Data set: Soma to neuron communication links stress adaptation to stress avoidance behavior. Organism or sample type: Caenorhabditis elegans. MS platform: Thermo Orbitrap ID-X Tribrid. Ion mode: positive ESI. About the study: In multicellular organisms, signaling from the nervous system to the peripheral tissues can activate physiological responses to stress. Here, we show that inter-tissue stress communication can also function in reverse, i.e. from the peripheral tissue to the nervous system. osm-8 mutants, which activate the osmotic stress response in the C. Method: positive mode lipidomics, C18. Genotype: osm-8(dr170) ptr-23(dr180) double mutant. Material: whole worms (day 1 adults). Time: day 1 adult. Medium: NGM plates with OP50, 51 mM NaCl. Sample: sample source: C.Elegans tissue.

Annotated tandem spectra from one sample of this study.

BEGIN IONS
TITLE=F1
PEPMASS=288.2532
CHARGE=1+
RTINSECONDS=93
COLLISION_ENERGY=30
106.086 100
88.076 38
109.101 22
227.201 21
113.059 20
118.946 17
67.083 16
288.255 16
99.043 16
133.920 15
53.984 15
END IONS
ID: [M+H]+ of C16H33NO3: Lauryl diethanolamide, CCCCCCCCCCCC(=O)N(CCO)CCO, or an isomer much like it. Likely class: Fatty Acyls.
Assigned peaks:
88.076: C4H10NO+
99.043: C5H7O2+ (loss of C11H27NO)
106.086: C4H12NO2+ (loss of C12H22O)
109.101: C8H13+ (loss of C8H21NO3)
113.059: C6H9O2+ (loss of C10H25NO)
288.255: precursor
Possible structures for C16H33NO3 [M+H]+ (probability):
0.15 Lauryl diethanolamide, CCCCCCCCCCCC(=O)N(CCO)CCO
0.85 something else

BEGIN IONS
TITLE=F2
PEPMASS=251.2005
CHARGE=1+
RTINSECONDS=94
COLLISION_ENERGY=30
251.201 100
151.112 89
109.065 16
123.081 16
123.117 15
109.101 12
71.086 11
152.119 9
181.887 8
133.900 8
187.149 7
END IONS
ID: The ion is C16H27O2+.
Assigned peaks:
71.086: C5H11+ (loss of C11H16O2)
109.065: C7H9O+ (loss of C9H18O)
109.101: C8H13+ (loss of C8H14O2)
123.081: C8H11O+ (loss of C8H16O)
123.117: C9H15+ (loss of C7H12O2)
151.112: C10H15O+ (loss of C6H12O)
251.201: precursor

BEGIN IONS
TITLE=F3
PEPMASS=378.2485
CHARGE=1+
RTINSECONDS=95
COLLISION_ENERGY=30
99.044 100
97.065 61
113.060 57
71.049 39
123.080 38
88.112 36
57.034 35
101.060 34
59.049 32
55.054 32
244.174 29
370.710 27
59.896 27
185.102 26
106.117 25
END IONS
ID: The ion is C18H36NO7+.
Assigned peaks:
55.054: C4H7+
57.034: C3H5O+
59.049: C3H7O+
71.049: C4H7O+
97.065: C6H9O+
99.044: C5H7O2+
101.060: C5H9O2+
113.060: C6H9O2+
123.080: C8H11O+

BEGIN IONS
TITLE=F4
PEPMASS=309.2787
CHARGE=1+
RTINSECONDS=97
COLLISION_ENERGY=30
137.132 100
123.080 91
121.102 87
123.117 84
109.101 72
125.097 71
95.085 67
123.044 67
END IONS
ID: The ion is C20H37O2+.
Assigned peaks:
95.085: C7H11+
109.101: C8H13+
121.102: C9H13+ (loss of C11H24O2)
123.080: C8H11O+ (loss of C12H26O)
123.117: C9H15+ (loss of C11H22O2)
137.132: C10H17+ (loss of C10H20O2)

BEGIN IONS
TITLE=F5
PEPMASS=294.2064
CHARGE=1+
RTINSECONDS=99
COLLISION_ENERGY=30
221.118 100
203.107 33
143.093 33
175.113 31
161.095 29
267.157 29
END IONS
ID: The ion is C17H28NO3+. Likely class: Benzene and substituted derivatives.
Assigned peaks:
161.095: C11H13O+ (loss of C6H15NO2)
221.118: C13H17O3+ (loss of C4H11N)

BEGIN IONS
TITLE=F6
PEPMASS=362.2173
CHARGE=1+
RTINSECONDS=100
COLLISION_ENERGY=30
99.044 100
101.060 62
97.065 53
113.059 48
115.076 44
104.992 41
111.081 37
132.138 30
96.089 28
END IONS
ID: The ion is C17H32NO7+.
Assigned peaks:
97.065: C6H9O+
99.044: C5H7O2+
101.060: C5H9O2+
111.081: C7H11O+
113.059: C6H9O2+
115.076: C6H11O2+

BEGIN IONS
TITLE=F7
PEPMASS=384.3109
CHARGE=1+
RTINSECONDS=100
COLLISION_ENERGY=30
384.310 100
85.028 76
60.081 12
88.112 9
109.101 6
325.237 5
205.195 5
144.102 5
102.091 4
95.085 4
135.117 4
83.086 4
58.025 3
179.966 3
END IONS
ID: Fragments are those of a acylcarnitine. Mass fits CAR 15:1, C22H41NO4, as [M+H]+.
Assigned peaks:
60.081: C3H10N+
83.086: C6H11+
85.028: C4H5O2+
88.112: C5H14N+
95.085: C7H11+
102.091: C5H12NO+
109.101: C8H13+
135.117: C10H15+
144.102: C7H14NO2+
205.195: C15H25+ (loss of C7H17NO4)
325.237: C19H33O4+ (loss of C3H9N)
384.310: precursor

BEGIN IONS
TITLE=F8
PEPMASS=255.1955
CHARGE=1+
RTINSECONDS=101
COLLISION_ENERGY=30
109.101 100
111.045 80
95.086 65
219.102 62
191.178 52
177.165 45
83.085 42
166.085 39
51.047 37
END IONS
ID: The ion is C15H27O3+.
Assigned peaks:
83.085: C6H11+ (loss of C9H16O3)
95.086: C7H11+ (loss of C8H16O3)
109.101: C8H13+ (loss of C7H14O3)
111.045: C6H7O2+ (loss of C9H20O)
191.178: C14H23+ (loss of CH2O2 + H2O)
Possible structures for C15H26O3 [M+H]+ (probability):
0.16 2-cyclohexyl-2-hydroxy-2-(2-methylcyclohexyl)acetic acid, CC1CCCCC1C(O)(C(=O)O)C1CCCCC1
0.09 2-cyclohexyl-2-hydroxy-2-(3-methylcyclohexyl)acetic acid, CC1CCCC(C(O)(C(=O)O)C2CCCCC2)C1
0.04 2-cyclohexyl-2-(1-hydroxycyclohexyl)propanoic acid, CC(C(=O)O)(C1CCCCC1)C1(O)CCCCC1
0.71 something else

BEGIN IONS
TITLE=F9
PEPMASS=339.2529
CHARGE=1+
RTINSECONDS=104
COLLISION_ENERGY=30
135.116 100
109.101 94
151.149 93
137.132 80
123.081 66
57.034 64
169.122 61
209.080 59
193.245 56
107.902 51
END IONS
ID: The ion is C20H35O4+.
Assigned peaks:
57.034: C3H5O+
109.101: C8H13+
123.081: C8H11O+
135.116: C10H15+
137.132: C10H17+
151.149: C11H19+ (loss of C9H16O4)
169.122: C10H17O2+ (loss of C10H18O2)

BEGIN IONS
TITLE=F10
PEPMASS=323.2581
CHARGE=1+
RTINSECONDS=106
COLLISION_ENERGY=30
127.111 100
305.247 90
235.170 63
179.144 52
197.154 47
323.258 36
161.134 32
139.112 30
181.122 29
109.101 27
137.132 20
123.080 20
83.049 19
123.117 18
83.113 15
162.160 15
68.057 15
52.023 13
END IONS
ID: The ion is C20H35O3+.
Assigned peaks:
83.049: C5H7O+
109.101: C8H13+
123.080: C8H11O+
123.117: C9H15+
127.111: C8H15O+ (loss of C12H20O2)
137.132: C10H17+ (loss of C10H18O3)
139.112: C9H15O+ (loss of C11H20O2)
179.144: C12H19O+ (loss of C8H16O2)
181.122: C11H17O2+ (loss of C9H18O)
197.154: C12H21O2+ (loss of C8H14O)
235.170: C15H23O2+ (loss of C5H12O)
305.247: C20H33O2+ (loss of H2O)
323.258: precursor

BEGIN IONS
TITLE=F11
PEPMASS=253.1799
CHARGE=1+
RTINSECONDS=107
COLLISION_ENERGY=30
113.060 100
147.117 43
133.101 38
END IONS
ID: The ion is C15H25O3+.
Assigned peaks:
113.060: C6H9O2+ (loss of C9H16O)
133.101: C10H13+ (loss of C5H12O3)
147.117: C11H15+ (loss of C4H10O3)

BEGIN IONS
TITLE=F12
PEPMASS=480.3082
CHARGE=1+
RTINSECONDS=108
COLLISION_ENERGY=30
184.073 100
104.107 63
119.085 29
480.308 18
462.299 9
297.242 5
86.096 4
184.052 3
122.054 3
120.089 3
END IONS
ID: Level 3: LPC 15:1 | C23H46NO7P | [M+H]+. Double-bond position and branching are not determined.
Assigned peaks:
86.096: C5H12N+
104.107: C5H14NO+
119.085: C9H11+
184.073: C5H15NO4P+
297.242: C18H33O3+ (loss of C5H14NO4P)
480.308: precursor
